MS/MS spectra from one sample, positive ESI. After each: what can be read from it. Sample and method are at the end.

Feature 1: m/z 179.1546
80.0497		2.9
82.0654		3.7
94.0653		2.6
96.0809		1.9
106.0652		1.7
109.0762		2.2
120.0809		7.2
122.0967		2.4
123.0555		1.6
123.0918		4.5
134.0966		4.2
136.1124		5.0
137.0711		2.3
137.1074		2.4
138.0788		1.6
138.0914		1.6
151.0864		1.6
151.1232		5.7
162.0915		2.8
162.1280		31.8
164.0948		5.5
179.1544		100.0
C11H19N2+; most likely C11H18N2 as [M+H]+. No structure assigned. Retention 2.2 min.
Fragment ions: 80.0497 = C5H6N+ (C6H13N lost) | 82.0654 = C5H8N+ (C6H11N lost) | 94.0653 = C6H8N+ (C5H11N lost) | 96.0809 = C6H10N+ (C5H9N lost) | 106.0652 = C7H8N+ (C4H11N lost) | 109.0762 = C6H9N2+ (C5H10 lost) | 120.0809 = C8H10N+ (C3H9N lost) | 122.0967 = C8H12N+ (C3H7N lost) | 123.0918 = C7H11N2+ (C4H8 lost) | 134.0966 = C9H12N+ (C2H7N lost) | 136.1124 = C9H14N+ (C2H5N lost) | 137.1074 = C8H13N2+ (C3H6 lost) | 151.1232 = C9H15N2+ (C2H4 lost) | 162.1280 = C11H16N+ (NH3 lost) | 179.1544 = C11H19N2+ (precursor)

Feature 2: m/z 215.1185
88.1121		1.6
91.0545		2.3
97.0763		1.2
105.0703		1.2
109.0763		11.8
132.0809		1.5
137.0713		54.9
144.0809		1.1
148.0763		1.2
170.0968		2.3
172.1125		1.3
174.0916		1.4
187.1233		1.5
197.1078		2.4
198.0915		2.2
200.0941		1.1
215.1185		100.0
C13H15N2O+; most likely C13H14N2O as [M+H]+. No structure assigned. Retention 2.8 min.
Chance of each structure for C13H14N2O [M+H]+: Butrepyrazinone, Cc1nc(Cc2ccccc2)c(=O)[nH]c1C (0.36) | 6-benzyl-3,5-dimethyl-1H-pyrazin-2-one, Cc1nc(C)c(=O)[nH]c1Cc1ccccc1 (0.04) | not listed (0.60)
Fragment ions: 91.0545 = C7H7+ | 109.0763 = C6H9N2+ | 137.0713 = C7H9N2O+ (C6H6 lost) | 170.0968 = C12H12N+ (CH3NO lost) | 197.1078 = C13H13N2+ (H2O lost) | 215.1185 = C13H15N2O+ (precursor)

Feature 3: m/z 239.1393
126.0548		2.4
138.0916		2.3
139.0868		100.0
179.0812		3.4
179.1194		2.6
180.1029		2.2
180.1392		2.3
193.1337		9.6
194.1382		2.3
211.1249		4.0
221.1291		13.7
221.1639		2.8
C12H19N2O3+; most likely C12H18N2O3 as [M+H]+. No structure assigned. Retention 2.5 min.
Fragment ions: 139.0868 = C7H11N2O+ | 193.1337 = C11H17N2O+ (CH2O2 lost) | 221.1291 = C12H17N2O2+ (H2O lost)

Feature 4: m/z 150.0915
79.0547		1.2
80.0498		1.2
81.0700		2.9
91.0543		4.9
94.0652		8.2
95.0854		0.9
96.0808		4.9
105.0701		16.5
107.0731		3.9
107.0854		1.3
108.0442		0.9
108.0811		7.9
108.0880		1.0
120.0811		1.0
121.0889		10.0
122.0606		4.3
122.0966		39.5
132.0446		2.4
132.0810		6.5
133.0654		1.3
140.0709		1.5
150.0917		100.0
The ion is C9H12NO+. Retention 3.1 min.
Fragment ions: 81.0700 = C6H9+ (C3H3NO lost) | 91.0543 = C7H7+ (C2H5NO lost) | 94.0652 = C6H8N+ (C3H4O lost) | 96.0808 = C6H10N+ (C3H2O lost) | 105.0701 = C8H9+ (CH3NO lost) | 108.0811 = C7H10N+ (C2H2O lost) | 121.0889 = C8H11N+• | 122.0606 = C7H8NO+ (C2H4 lost) | 122.0966 = C8H12N+ (CO lost) | 132.0810 = C9H10N+ (H2O lost) | 150.0917 = C9H12NO+ (precursor)

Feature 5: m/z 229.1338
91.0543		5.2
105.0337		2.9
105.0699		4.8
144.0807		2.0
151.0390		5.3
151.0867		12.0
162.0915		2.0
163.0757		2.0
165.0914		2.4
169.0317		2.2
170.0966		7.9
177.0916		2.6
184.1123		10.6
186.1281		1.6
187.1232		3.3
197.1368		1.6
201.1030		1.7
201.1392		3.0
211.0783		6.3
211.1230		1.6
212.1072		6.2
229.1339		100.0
Tentative composition C14H17N2O+. Retention 3.3 min.
Fragment ions: 91.0543 = C7H7+ | 105.0337 = C7H5O+ | 105.0699 = C8H9+ | 144.0807 = C10H10N+ (C4H7NO lost) | 151.0867 = C8H11N2O+ (C6H6 lost) | 162.0915 = C10H12NO+ (C4H5N lost) | 170.0966 = C12H12N+ (C2H5NO lost) | 184.1123 = C13H14N+ (CH3NO lost) | 186.1281 = C13H16N+ (HNCO lost) | 187.1232 = C12H15N2+ (C2H2O lost) | 201.1030 = C12H13N2O+ (C2H4 lost) | 201.1392 = C13H17N2+ (CO lost) | 211.1230 = C14H15N2+ (H2O lost) | 212.1072 = C14H14NO+ (NH3 lost) | 229.1339 = C14H17N2O+ (precursor)

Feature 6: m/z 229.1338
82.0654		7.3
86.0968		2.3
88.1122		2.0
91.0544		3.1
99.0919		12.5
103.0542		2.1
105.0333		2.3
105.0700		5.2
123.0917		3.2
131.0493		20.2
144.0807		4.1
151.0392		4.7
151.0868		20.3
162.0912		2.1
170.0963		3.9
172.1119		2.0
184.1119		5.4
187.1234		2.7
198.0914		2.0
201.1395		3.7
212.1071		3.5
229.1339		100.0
C14H17N2O+; most likely C14H16N2O as [M+H]+. No structure assigned. Retention 3.2 min.
Fragment ions: 82.0654 = C5H8N+ | 86.0968 = C5H12N+ | 91.0544 = C7H7+ | 99.0919 = C5H11N2+ | 103.0542 = C8H7+ | 105.0333 = C7H5O+ | 105.0700 = C8H9+ | 123.0917 = C7H11N2+ | 131.0493 = C9H7O+ (C5H10N2 lost) | 144.0807 = C10H10N+ (C4H7NO lost) | 151.0868 = C8H11N2O+ (C6H6 lost) | 162.0912 = C10H12NO+ (C4H5N lost) | 170.0963 = C12H12N+ (C2H5NO lost) | 172.1119 = C12H14N+ (C2H3NO lost) | 184.1119 = C13H14N+ (CH3NO lost) | 187.1234 = C12H15N2+ (C2H2O lost) | 198.0914 = C13H12NO+ (CH5N lost) | 201.1395 = C13H17N2+ (CO lost) | 212.1071 = C14H14NO+ (NH3 lost) | 229.1339 = C14H17N2O+ (precursor)

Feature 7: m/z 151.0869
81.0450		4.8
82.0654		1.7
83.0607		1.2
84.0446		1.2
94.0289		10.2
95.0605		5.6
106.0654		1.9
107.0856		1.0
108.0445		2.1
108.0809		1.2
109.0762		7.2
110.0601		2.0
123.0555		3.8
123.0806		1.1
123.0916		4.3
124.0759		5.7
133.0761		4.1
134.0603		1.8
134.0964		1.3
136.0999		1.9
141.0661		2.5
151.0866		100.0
The ion is C8H11N2O+. Retention 2.0 min.
Fragment ions: 81.0450 = C4H5N2+ (C4H6O lost) | 82.0654 = C5H8N+ (C3H3NO lost) | 83.0607 = C4H7N2+ (C4H4O lost) | 84.0446 = C4H6NO+ (C4H5N lost) | 94.0289 = C5H4NO+ (C3H7N lost) | 95.0605 = C5H7N2+ (C3H4O lost) | 106.0654 = C7H8N+ (CH3NO lost) | 108.0445 = C6H6NO+ (C2H5N lost) | 108.0809 = C7H10N+ (HNCO lost) | 109.0762 = C6H9N2+ (C2H2O lost) | 110.0601 = C6H8NO+ (C2H3N lost) | 123.0555 = C6H7N2O+ (C2H4 lost) | 123.0916 = C7H11N2+ (CO lost) | 124.0759 = C7H10NO+ (HCN lost) | 133.0761 = C8H9N2+ (H2O lost) | 134.0603 = C8H8NO+ (NH3 lost) | 151.0866 = C8H11N2O+ (precursor)

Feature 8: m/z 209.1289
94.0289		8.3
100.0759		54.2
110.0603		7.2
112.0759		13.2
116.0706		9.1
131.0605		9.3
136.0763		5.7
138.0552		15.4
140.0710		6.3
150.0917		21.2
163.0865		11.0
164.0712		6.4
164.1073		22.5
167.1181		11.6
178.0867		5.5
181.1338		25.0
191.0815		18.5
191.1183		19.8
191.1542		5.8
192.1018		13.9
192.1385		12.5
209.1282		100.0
The ion is C11H17N2O2+. Retention 2.2 min.
Fragment ions: 94.0289 = C5H4NO+ | 100.0759 = C5H10NO+ | 110.0603 = C6H8NO+ (C5H9NO lost) | 112.0759 = C6H10NO+ (C5H7NO lost) | 116.0706 = C5H10NO2+ (C6H7N lost) | 131.0605 = C8H7N2+ (C3H10O2 lost) | 136.0763 = C8H10NO+ (C3H7NO lost) | 138.0552 = C7H8NO2+ (C4H9N lost) | 140.0710 = C7H10NO2+ (C4H7N lost) | 150.0917 = C9H12NO+ (C2H5NO lost) | 163.0865 = C9H11N2O+ (C2H6O lost) | 164.0712 = C9H10NO2+ (C2H7N lost) | 164.1073 = C10H14NO+ (CH3NO lost) | 167.1181 = C9H15N2O+ (C2H2O lost) | 178.0867 = C10H12NO2+ (CH5N lost) | 181.1338 = C10H17N2O+ (CO lost) | 191.1183 = C11H15N2O+ (H2O lost) | 192.1018 = C11H14NO2+ (NH3 lost) | 209.1282 = C11H17N2O2+ (precursor)

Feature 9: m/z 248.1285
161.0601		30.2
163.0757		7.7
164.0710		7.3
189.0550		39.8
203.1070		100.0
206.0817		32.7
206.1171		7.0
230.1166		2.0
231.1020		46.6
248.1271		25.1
The ion is C14H18NO3+. Retention 2.8 min.
Fragment ions: 161.0601 = C10H9O2+ (C4H9NO lost) | 163.0757 = C10H11O2+ (C4H7NO lost) | 164.0710 = C9H10NO2+ (C5H8O lost) | 189.0550 = C11H9O3+ (C3H9N lost) | 203.1070 = C13H15O2+ (CH3NO lost) | 206.0817 = C11H12NO3+ (C3H6 lost) | 206.1171 = C12H16NO2+ (C2H2O lost) | 231.1020 = C14H15O3+ (NH3 lost) | 248.1271 = C14H18NO3+ (precursor)

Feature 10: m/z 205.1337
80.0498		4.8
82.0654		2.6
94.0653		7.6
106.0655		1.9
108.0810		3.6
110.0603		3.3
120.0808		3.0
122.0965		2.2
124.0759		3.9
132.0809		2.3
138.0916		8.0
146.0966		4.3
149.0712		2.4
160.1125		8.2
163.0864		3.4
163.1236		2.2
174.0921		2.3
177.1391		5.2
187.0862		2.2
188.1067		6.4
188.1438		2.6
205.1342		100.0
The ion is C12H17N2O+. Retention 2.9 min.
Fragment ions: 80.0498 = C5H6N+ | 82.0654 = C5H8N+ | 94.0653 = C6H8N+ | 106.0655 = C7H8N+ (C5H9NO lost) | 108.0810 = C7H10N+ (C5H7NO lost) | 110.0603 = C6H8NO+ (C6H9N lost) | 120.0808 = C8H10N+ (C4H7NO lost) | 122.0965 = C8H12N+ (C4H5NO lost) | 124.0759 = C7H10NO+ (C5H7N lost) | 132.0809 = C9H10N+ (C3H7NO lost) | 138.0916 = C8H12NO+ (C4H5N lost) | 146.0966 = C10H12N+ (C2H5NO lost) | 149.0712 = C8H9N2O+ (C4H8 lost) | 160.1125 = C11H14N+ (CH3NO lost) | 163.0864 = C9H11N2O+ (C3H6 lost) | 163.1236 = C10H15N2+ (C2H2O lost) | 174.0921 = C11H12NO+ (CH5N lost) | 177.1391 = C11H17N2+ (CO lost) | 188.1067 = C12H14NO+ (NH3 lost) | 205.1342 = C12H17N2O+ (precursor)

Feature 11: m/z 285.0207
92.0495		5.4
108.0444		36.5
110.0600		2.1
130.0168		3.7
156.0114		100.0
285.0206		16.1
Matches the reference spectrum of Sulfachloropyridazine. Formula C10H9ClN4O2S, ion [M+H]+, structure Nc1ccc(S(=O)(=O)Nc2ccc(Cl)nn2)cc1. Compound class: Benzenoids / Benzene and substituted derivatives. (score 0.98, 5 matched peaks). Retention 2.2 min.
Fragment ions: 92.0495 = C6H6N+ (*c1ccc(N)cc1) | 108.0444 = C6H6NO+ | 110.0600 = C6H8NO+ | 130.0168 = C4H5ClN3+ (*Nc1ccc(Cl)nn1) | 156.0114 = C6H6NO2S+ (*S(=O)(=O)c1ccc(N)cc1) | 285.0206 = C10H10ClN4O2S+ (precursor)

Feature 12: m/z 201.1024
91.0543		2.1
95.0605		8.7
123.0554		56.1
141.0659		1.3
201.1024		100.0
C12H13N2O+; most likely C12H12N2O as [M+H]+. No structure assigned. Retention 2.6 min.
Chance of each structure for C12H12N2O [M+H]+: 3-benzyl-5-methyl-1H-pyrazin-2-one, Cc1c[nH]c(=O)c(Cc2ccccc2)n1 (0.19) | Cc1cnc(Cc2ccccc2)c(=O)[nH]1 (in silico) (0.04) | not listed (0.77)
Fragment ions: 95.0605 = C5H7N2+ | 123.0554 = C6H7N2O+ (C6H6 lost) | 201.1024 = C12H13N2O+ (precursor)

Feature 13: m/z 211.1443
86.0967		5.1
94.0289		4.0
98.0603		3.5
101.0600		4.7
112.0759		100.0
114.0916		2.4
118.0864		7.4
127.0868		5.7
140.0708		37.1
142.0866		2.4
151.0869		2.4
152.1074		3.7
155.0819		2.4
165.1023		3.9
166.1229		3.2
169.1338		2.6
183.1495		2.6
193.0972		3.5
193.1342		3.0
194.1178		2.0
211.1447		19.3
C11H19N2O2+; most likely C11H18N2O2 as [M+H]+. No structure assigned. Retention 2.2 min.
Chance of each structure for C11H18N2O2 [M+H]+: Cyclo(proline-leucine), CC(C)CC1NC(=O)C2CCCN2C1=O (0.14) | 3-methyl-N-(2-oxoazepan-3-yl)but-2-enamide, CC(C)=CC(=O)NC1CCCCNC1=O (0.04) | not listed (0.82)
Fragment ions: 86.0967 = C5H12N+ | 101.0600 = C5H9O2+ | 112.0759 = C6H10NO+ (C5H9NO lost) | 118.0864 = C5H12NO2+ (C6H7N lost) | 127.0868 = C6H11N2O+ (C5H8O lost) | 140.0708 = C7H10NO2+ (C4H9N lost) | 211.1447 = C11H19N2O2+ (precursor)

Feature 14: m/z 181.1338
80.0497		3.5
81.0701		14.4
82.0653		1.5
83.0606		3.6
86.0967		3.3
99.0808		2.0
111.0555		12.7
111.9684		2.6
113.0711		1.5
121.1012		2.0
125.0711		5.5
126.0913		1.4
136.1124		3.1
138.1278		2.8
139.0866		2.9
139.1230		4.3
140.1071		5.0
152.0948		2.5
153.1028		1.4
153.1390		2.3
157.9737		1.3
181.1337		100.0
The ion is C10H17N2O+. Retention 3.0 min.
Fragment ions: 80.0497 = C5H6N+ | 81.0701 = C6H9+ | 82.0653 = C5H8N+ (C5H9NO lost) | 83.0606 = C4H7N2+ (C6H10O lost) | 86.0967 = C5H12N+ (C5H5NO lost) | 99.0808 = C6H11O+ (C4H6N2 lost) | 111.0555 = C5H7N2O+ (C5H10 lost) | 113.0711 = C5H9N2O+ (C5H8 lost) | 121.1012 = C9H13+ (CH4N2O lost) | 125.0711 = C6H9N2O+ (C4H8 lost) | 126.0913 = C7H12NO+ (C3H5N lost) | 136.1124 = C9H14N+ (CH3NO lost) | 138.1278 = C9H16N+ (HNCO lost) | 139.0866 = C7H11N2O+ (C3H6 lost) | 139.1230 = C8H15N2+ (C2H2O lost) | 140.1071 = C8H14NO+ (C2H3N lost) | 152.0948 = C8H12N2O+• | 153.1028 = C8H13N2O+ (C2H4 lost) | 153.1390 = C9H17N2+ (CO lost) | 181.1337 = C10H17N2O+ (precursor)

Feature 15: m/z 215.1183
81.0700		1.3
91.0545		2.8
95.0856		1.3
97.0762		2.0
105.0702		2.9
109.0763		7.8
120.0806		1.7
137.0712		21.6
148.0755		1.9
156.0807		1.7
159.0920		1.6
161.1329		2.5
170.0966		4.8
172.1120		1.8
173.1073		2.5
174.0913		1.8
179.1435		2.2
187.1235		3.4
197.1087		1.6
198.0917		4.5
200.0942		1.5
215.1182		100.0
C13H15N2O+; most likely C13H14N2O as [M+H]+. No structure assigned. Retention 3.1 min.
Chance of each structure for C13H14N2O [M+H]+: Butrepyrazinone, Cc1nc(Cc2ccccc2)c(=O)[nH]c1C (0.36) | 6-benzyl-3,5-dimethyl-1H-pyrazin-2-one, Cc1nc(C)c(=O)[nH]c1Cc1ccccc1 (0.04) | not listed (0.60)
Fragment ions: 81.0700 = C6H9+ | 91.0545 = C7H7+ | 95.0856 = C7H11+ | 97.0762 = C5H9N2+ | 105.0702 = C8H9+ | 109.0763 = C6H9N2+ | 120.0806 = C8H10N+ (C5H5NO lost) | 137.0712 = C7H9N2O+ (C6H6 lost) | 148.0755 = C9H10NO+ (C4H5N lost) | 156.0807 = C11H10N+ (C2H5NO lost) | 159.0920 = C10H11N2+ (C3H4O lost) | 170.0966 = C12H12N+ (CH3NO lost) | 172.1120 = C12H14N+ (HNCO lost) | 173.1073 = C11H13N2+ (C2H2O lost) | 174.0913 = C11H12NO+ (C2H3N lost) | 187.1235 = C12H15N2+ (CO lost) | 198.0917 = C13H12NO+ (NH3 lost) | 215.1182 = C13H15N2O+ (precursor)

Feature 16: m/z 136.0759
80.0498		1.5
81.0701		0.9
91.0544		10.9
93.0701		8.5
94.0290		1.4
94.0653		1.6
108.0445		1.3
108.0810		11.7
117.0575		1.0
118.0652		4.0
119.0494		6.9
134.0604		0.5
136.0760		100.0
The ion is C8H10NO+. Retention 2.1 min.
Fragment ions: 80.0498 = C5H6N+ (C3H4O lost) | 81.0701 = C6H9+ (C2HNO lost) | 91.0544 = C7H7+ (CH3NO lost) | 93.0701 = C7H9+ (HNCO lost) | 94.0290 = C5H4NO+ (C3H6 lost) | 94.0653 = C6H8N+ (C2H2O lost) | 108.0445 = C6H6NO+ (C2H4 lost) | 108.0810 = C7H10N+ (CO lost) | 118.0652 = C8H8N+ (H2O lost) | 119.0494 = C8H7O+ (NH3 lost) | 136.0760 = C8H10NO+ (precursor)

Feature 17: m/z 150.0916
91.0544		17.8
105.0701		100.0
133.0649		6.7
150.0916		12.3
The ion is C9H12NO+. Class: Benzene and substituted derivatives. Retention 2.1 min.
Fragment ions: 91.0544 = C7H7+ (C2H5NO lost) | 105.0701 = C8H9+ (CH3NO lost) | 133.0649 = C9H9O+ (NH3 lost) | 150.0916 = C9H12NO+ (precursor)

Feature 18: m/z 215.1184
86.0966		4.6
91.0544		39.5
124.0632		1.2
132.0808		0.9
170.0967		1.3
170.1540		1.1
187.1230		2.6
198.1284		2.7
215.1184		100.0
C13H15N2O+; most likely C13H14N2O as [M+H]+. No structure assigned. Retention 2.7 min.
Fragment ions: 91.0544 = C7H7+ | 187.1230 = C12H15N2+ (CO lost) | 215.1184 = C13H15N2O+ (precursor)

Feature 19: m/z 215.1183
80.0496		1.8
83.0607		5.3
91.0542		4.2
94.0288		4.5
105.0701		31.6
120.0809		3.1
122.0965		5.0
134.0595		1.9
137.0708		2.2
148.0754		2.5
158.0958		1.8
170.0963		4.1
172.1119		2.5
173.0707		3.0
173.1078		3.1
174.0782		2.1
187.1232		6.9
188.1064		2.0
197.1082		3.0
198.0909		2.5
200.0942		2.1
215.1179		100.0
C13H15N2O+; most likely C13H14N2O as [M+H]+. No structure assigned. Retention 3.3 min.
Fragment ions: 80.0496 = C5H6N+ | 83.0607 = C4H7N2+ | 91.0542 = C7H7+ | 94.0288 = C5H4NO+ | 105.0701 = C8H9+ | 120.0809 = C8H10N+ (C5H5NO lost) | 122.0965 = C8H12N+ (C5H3NO lost) | 134.0595 = C8H8NO+ (C5H7N lost) | 137.0708 = C7H9N2O+ (C6H6 lost) | 148.0754 = C9H10NO+ (C4H5N lost) | 158.0958 = C11H12N+ (C2H3NO lost) | 170.0963 = C12H12N+ (CH3NO lost) | 172.1119 = C12H14N+ (HNCO lost) | 173.0707 = C10H9N2O+ (C3H6 lost) | 173.1078 = C11H13N2+ (C2H2O lost) | 187.1232 = C12H15N2+ (CO lost) | 188.1064 = C12H14NO+ (HCN lost) | 197.1082 = C13H13N2+ (H2O lost) | 198.0909 = C13H12NO+ (NH3 lost) | 215.1179 = C13H15N2O+ (precursor)

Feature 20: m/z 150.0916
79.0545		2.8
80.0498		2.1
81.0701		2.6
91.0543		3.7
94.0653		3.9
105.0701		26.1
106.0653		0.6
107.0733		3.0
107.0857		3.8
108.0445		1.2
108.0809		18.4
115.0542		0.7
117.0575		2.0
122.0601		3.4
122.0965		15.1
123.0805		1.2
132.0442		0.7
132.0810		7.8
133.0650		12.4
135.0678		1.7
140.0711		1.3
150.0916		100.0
The ion is C9H12NO+. Retention 2.9 min.
Fragment ions: 79.0545 = C6H7+ (C3H5NO lost) | 80.0498 = C5H6N+ (C4H6O lost) | 81.0701 = C6H9+ (C3H3NO lost) | 91.0543 = C7H7+ (C2H5NO lost) | 94.0653 = C6H8N+ (C3H4O lost) | 105.0701 = C8H9+ (CH3NO lost) | 107.0857 = C8H11+ (HNCO lost) | 108.0445 = C6H6NO+ (C3H6 lost) | 108.0809 = C7H10N+ (C2H2O lost) | 122.0601 = C7H8NO+ (C2H4 lost) | 122.0965 = C8H12N+ (CO lost) | 123.0805 = C8H11O+ (HCN lost) | 132.0810 = C9H10N+ (H2O lost) | 133.0650 = C9H9O+ (NH3 lost) | 150.0916 = C9H12NO+ (precursor)

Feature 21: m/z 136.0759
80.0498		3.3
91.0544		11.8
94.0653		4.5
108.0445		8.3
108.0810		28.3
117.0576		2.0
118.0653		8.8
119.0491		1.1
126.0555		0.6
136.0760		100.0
The ion is C8H10NO+. Retention 1.9 min.
Fragment ions: 80.0498 = C5H6N+ (C3H4O lost) | 91.0544 = C7H7+ (CH3NO lost) | 94.0653 = C6H8N+ (C2H2O lost) | 108.0445 = C6H6NO+ (C2H4 lost) | 108.0810 = C7H10N+ (CO lost) | 118.0653 = C8H8N+ (H2O lost) | 136.0760 = C8H10NO+ (precursor)

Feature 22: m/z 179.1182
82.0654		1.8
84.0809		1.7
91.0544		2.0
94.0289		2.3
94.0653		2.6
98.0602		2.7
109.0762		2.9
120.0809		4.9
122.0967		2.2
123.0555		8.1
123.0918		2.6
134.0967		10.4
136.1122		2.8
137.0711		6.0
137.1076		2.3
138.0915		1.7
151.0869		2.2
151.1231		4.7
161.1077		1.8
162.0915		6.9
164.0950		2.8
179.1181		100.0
The ion is C10H15N2O+. Retention 2.5 min.
Fragment ions: 82.0654 = C5H8N+ (C5H7NO lost) | 84.0809 = C5H10N+ (C5H5NO lost) | 91.0544 = C7H7+ (C3H8N2O lost) | 94.0289 = C5H4NO+ (C5H11N lost) | 94.0653 = C6H8N+ (C4H7NO lost) | 98.0602 = C5H8NO+ (C5H7N lost) | 109.0762 = C6H9N2+ (C4H6O lost) | 120.0809 = C8H10N+ (C2H5NO lost) | 122.0967 = C8H12N+ (C2H3NO lost) | 123.0555 = C6H7N2O+ (C4H8 lost) | 123.0918 = C7H11N2+ (C3H4O lost) | 134.0967 = C9H12N+ (CH3NO lost) | 136.1122 = C9H14N+ (HNCO lost) | 137.0711 = C7H9N2O+ (C3H6 lost) | 137.1076 = C8H13N2+ (C2H2O lost) | 138.0915 = C8H12NO+ (C2H3N lost) | 151.0869 = C8H11N2O+ (C2H4 lost) | 151.1231 = C9H15N2+ (CO lost) | 161.1077 = C10H13N2+ (H2O lost) | 162.0915 = C10H12NO+ (NH3 lost) | 164.0950 = C9H12N2O+• | 179.1181 = C10H15N2O+ (precursor)

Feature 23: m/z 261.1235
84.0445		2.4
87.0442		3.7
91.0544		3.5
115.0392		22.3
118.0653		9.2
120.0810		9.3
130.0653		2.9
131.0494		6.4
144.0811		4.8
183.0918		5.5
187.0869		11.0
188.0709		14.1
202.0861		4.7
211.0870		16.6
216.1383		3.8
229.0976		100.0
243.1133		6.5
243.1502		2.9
Not annotated. Retention 3.1 min.

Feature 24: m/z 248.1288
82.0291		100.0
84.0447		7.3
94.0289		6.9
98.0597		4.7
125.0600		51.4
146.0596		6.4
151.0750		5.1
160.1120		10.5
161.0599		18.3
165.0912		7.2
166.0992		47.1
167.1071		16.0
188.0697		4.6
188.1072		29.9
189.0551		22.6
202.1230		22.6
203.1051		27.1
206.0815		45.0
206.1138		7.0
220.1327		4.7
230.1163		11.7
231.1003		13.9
Not annotated. Retention 2.7 min.

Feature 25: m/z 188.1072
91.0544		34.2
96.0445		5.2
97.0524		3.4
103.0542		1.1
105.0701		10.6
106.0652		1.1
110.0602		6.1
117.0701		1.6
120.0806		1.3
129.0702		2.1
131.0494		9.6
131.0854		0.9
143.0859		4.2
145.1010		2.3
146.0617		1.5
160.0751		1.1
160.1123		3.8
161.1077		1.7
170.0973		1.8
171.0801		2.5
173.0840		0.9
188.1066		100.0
The ion is C12H14NO+. Retention 3.0 min.
Fragment ions: 91.0544 = C7H7+ (C5H7NO lost) | 96.0445 = C5H6NO+ (C7H8 lost) | 105.0701 = C8H9+ (C4H5NO lost) | 110.0602 = C6H8NO+ (C6H6 lost) | 117.0701 = C9H9+ (C3H5NO lost) | 129.0702 = C10H9+ (C2H5NO lost) | 131.0494 = C9H7O+ (C3H7N lost) | 143.0859 = C11H11+ (CH3NO lost) | 145.1010 = C11H13+ (HNCO lost) | 160.1123 = C11H14N+ (CO lost) | 170.0973 = C12H12N+ (H2O lost) | 171.0801 = C12H11O+ (NH3 lost) | 188.1066 = C12H14NO+ (precursor)

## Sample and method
Organism or sample type: Homo sapiens
Acquired on: Q Exactive
Clinical group: no disease reported
Extract: methanol-water (1:1)
Material: tooth powder
Method: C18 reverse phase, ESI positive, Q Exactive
Title: phase2 1000 teeth
